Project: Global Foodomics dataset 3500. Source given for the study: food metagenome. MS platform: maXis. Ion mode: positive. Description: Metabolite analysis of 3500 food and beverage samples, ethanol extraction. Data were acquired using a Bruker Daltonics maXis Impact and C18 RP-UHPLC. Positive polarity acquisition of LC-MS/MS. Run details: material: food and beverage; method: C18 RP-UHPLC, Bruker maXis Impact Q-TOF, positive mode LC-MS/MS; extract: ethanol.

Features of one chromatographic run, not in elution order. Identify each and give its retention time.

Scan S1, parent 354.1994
354.1998=100%(C15H29N3NaO5+ precursor) 253.1505=85%(C11H22N2NaO3+ loss of C4H7NO2) 310.1731=85%(C13H25N3NaO4+ loss of C2H4O) 311.1757=17% 254.1532=11% 309.1586=4%
-> C15H29N3NaO5+; most likely C15H29N3O5 as [M+Na]+. No structure assigned. (p = 0.98). tR 3.7 min.
Candidates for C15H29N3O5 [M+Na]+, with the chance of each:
  0.07 Thr-Val-Leu, CC(C)CC(NC(=O)C(NC(=O)C(N)C(C)O)C(C)C)C(=O)O
  0.03 COC(=O)C(NC(=O)C(NC(=O)C(N)C(C)O)C(C)C)C(C)C (in silico)
  0.90 not listed

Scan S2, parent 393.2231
216.1224=100%(C10H18NO4+ loss of C7H15NO4) 309.1804=76%(C16H25N2O4+ loss of CH8O4) 150.0915=55%(C9H12NO+) 198.1112=35%(C10H16NO3+ loss of C7H17NO5) 357.2020=30%(C17H29N2O6+ loss of 2 H2O) 339.1914=25%(C17H27N2O5+ loss of 3 H2O) 180.1035=18% 230.1356=15% 182.1168=14%(C10H16NO2+) 310.1829=12% 210.1115=11%(C11H16NO3+ loss of C6H17NO5) 217.1255=11% 231.1705=11%(C11H23N2O3+ loss of C6H10O5) 154.0854=9%(C8H12NO2+) 212.1261=8%(C11H18NO3+ loss of C6H15NO5) 375.2072=8% 258.1306=7% 358.2076=6% 355.1811=6% 234.1344=5% 311.1921=5% 164.1043=5% 307.1632=5%(C16H23N2O4+ loss of CH10O4) 72.0817=5% 321.1822=5% 340.1978=5% 240.1216=4% 156.1024=4%(C8H14NO2+)
-> C17H33N2O8+; most likely C17H32N2O8 as [M+H]+. No structure assigned. Likely class: Carboxylic acids and derivatives. (p = 0.98). tR 1.2 min.

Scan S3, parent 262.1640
200.1265=100%(C10H18NO3+ loss of C2H6O2) 85.0285=77%(C4H5O2+ loss of C8H19NO3) 262.1641=29%(C12H24NO5+ precursor) 144.1000=24% 228.1228=22%(C11H18NO4+ loss of CH6O) 131.0555=20% 182.1157=17% 145.0494=16%(C6H9O4+ loss of C6H15NO) 87.0321=12% 201.1281=11% 128.1066=11%(C7H14NO+ loss of C5H10O4) 86.0968=11%(C5H12N+ loss of C7H12O5) 144.0646=7%(C6H10NO3+ loss of C6H14O2) 246.1338=6%(C11H20NO5+ loss of CH4) 204.1243=5% 126.0536=5%(C6H8NO2+ loss of C6H16O3) 140.1048=5% 98.0967=5%(C6H12N+ loss of C6H12O5) 122.0698=5% 183.1208=4% 88.0384=3% 99.0436=3% 103.0376=3% 190.0713=3% 154.0489=3% 108.0440=3% 185.0838=3% 130.0497=3%
-> Lipid: CAR 5:0;O (C12H23NO5, [M+H]+). tR 0.4 min.

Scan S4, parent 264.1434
200.1273=100%(C10H18NO3+ loss of CH2O2 + H2O) 85.0284=48%(C4H5O2+ loss of C7H17NO4) 228.1210=28%(C11H18NO4+ loss of 2 H2O) 182.1167=26%(C10H16NO2+ loss of CH6O4) 131.0567=23% 262.1654=15% 144.1008=11%(C7H14NO2+ loss of C4H8O4) 246.1344=10%(C11H20NO5+ loss of H2O) 128.1056=10%(C7H14NO+ loss of C4H8O5) 201.1298=9% 145.0475=8% 87.0328=7% 218.1394=5%(C10H20NO4+ loss of CH2O2) 98.0954=5%(C6H12N+ loss of C5H10O6) 137.0454=4% 86.0970=4%(C5H12N+ loss of C6H10O6) 126.0540=4% 86.0337=4% 140.1061=4% 120.0798=3% 144.0626=3% 114.0561=3% 154.0484=3% 88.0397=2% 229.1260=2% 210.1102=2% 190.0706=2% 183.1199=2%
-> [M+H]+ of CAR 4:0;O2, C11H21NO6 (rule-based lipid annotation). tR 0.4 min.

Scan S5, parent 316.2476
85.0287=100%(C4H5O2+) 149.0587=49%(C9H9O2+ loss of C8H25NO2) 316.2485=24%(C17H34NO4+ precursor) 105.0326=19%(C7H5O+) 144.1008=16%(C7H14NO2+ loss of C10H20O2) 257.1723=9%(C14H25O4+ loss of C3H9N) 130.9991=6% 86.0306=6% 150.0562=4%
-> acylcarnitine; CAR 10:0; C17H33NO4; [M+H]+. tR 5.4 min.

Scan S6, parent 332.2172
145.0965=100%(C6H13N2O2+ loss of C9H17NO3) 160.1322=80%(C8H18NO2+ loss of C7H12N2O3) 86.0964=36%(C5H12N+) 149.0597=33%(C9H9O2+ loss of C6H21N3O3) 101.0704=18%(C4H9N2O+) 157.1309=13% 231.1683=12%(C11H23N2O3+ loss of C4H7NO2) 74.0608=10%(C3H8NO+) 173.0902=9% 105.0336=9%(C7H5O+) 100.0755=8%(C5H10NO+) 161.1357=7% 127.0882=6% 84.0451=6%(C4H6NO+) 146.0973=6% 150.0571=4% 130.9969=3% 185.1335=3% 157.0087=3% 168.0626=3%
-> C15H30N3O5+; most likely C15H29N3O5 as [M+H]+. No structure assigned. Likely class: Polypeptides. (p = 0.99). tR 3.7 min.
Candidates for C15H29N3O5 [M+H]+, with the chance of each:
  0.13 CCOC(=O)C(CC(C)C)NC(=O)C(C)NC(=O)C(N)C(C)O (in silico)
  0.87 not listed

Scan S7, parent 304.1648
188.0703=100%(C11H10NO2+ loss of C5H12N2O) 146.0588=45%(C9H8NO+ loss of C7H14N2O2) 205.0974=11%(C11H13N2O2+ loss of C5H9NO) 72.0819=11% 189.0738=10% 144.0809=8%(C10H10N+ loss of C6H12N2O3) 147.0640=7% 159.0921=7%(C10H11N2+ loss of C6H11NO3) 132.0794=5%(C9H10N+ loss of C7H12N2O3) 170.0586=4%(C11H8NO+ loss of C5H14N2O2) 145.0499=4%
-> Level 3: C16H21N3O3 | [M+H]+ | Val-trp or isomer | CC(C)C(N)C(=O)NC(Cc1c[nH]c2ccccc12)C(=O)O. Belongs to Organic acids and derivatives > Carboxylic acids and derivatives. tR 2.9 min.

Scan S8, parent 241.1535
241.1537=100%(C12H21N2O3+ precursor) 196.0957=11%(C10H14NO3+ loss of C2H7N) 128.1067=6%(C7H14NO+ loss of C5H7NO2) 84.0816=5% 144.1003=2% 168.0986=2% 213.1591=2%(C11H21N2O2+ loss of CO) 197.0990=1% 158.0781=1% 70.0651=1%(C4H8N+ loss of C8H13NO3) 114.0558=1% 116.1065=1%(C6H14NO+ loss of C6H7NO2) 98.0970=1%(C6H12N+ loss of C6H9NO3) 126.0891=1% 123.0431=1%(C7H7O2+ loss of C5H14N2O) 198.1115=1%(C10H16NO3+ loss of C2H5N) 100.1131=1% 136.0701=1% 211.0145=1%
-> Composition C12H21N2O3+; not identified further. (p = 0.95). tR 0.4 min.
